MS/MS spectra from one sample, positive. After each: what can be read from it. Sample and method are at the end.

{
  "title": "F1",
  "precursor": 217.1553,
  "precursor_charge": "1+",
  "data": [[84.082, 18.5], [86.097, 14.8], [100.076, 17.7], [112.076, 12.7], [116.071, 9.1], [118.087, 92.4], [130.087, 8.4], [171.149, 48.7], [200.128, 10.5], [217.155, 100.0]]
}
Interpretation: Ion C10H21N2O3+, likely [M+H]+ of C10H20N2O3; structure open. Class: Carboxylic acids and derivatives. Estimated probability 0.94. tR 45 s.
Annotated peaks: 84.082 = C5H10N+ | 86.097 = C5H12N+ | 100.076 = C5H10NO+ | 112.076 = C6H10NO+ | 116.071 = C5H10NO2+ | 118.087 = C5H12NO2+ (loss of C5H9NO) | 130.087 = C6H12NO2+ (loss of C4H9NO) | 171.149 = C9H19N2O+ (loss of CH2O2) | 200.128 = C10H18NO3+ (loss of NH3) | 217.155 = precursor

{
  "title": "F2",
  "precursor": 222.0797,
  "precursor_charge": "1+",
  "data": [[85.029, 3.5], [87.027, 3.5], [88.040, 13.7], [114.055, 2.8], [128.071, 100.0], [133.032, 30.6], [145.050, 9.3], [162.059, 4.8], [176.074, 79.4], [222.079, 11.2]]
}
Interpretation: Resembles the [M+H]+ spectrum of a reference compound (CCNC(CCSC)C(=O)O, m/z 178.0896); the precursor differs by +CO2. Ion C8H16NO4S+, neutral C8H15NO4S. The link is tentative. tR 43 s.
Annotated peaks: 85.029 = C4H5O2+ | 87.027 = C4H7S+ | 128.071 = C6H10NO2+ (loss of C2H6O2S) | 133.032 = C5H9O2S+ (loss of C3H7NO2) | 162.059 = C6H12NO2S+ (loss of C2H4O2) | 176.074 = C7H14NO2S+ (loss of CH2O2) | 222.079 = precursor

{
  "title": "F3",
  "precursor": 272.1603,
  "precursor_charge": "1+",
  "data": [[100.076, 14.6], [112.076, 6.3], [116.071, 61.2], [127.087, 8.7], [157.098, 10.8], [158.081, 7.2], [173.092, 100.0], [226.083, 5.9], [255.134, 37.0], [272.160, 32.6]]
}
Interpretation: Ion C12H22N3O4+, likely [M+H]+ of C12H21N3O4; structure open. Class: Carboxylic acids and derivatives. Estimated probability 0.99. tR 44 s.
Annotated peaks: 100.076 = C5H10NO+ | 112.076 = C6H10NO+ | 116.071 = C5H10NO2+ | 127.087 = C6H11N2O+ | 157.098 = C7H13N2O2+ | 158.081 = C7H12NO3+ | 173.092 = C7H13N2O3+ (loss of C5H9NO) | 255.134 = C12H19N2O4+ (loss of NH3) | 272.160 = precursor

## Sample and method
Sample origin: Mus musculus
Mass spectrometer: Q Exactive
Preparation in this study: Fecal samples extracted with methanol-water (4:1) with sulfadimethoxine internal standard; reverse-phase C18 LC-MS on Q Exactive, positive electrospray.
Sample: material: feces; health: healthy; method: C18 reverse phase, positive ESI, Q Exactive; extract: methanol-water (4:1)
Project: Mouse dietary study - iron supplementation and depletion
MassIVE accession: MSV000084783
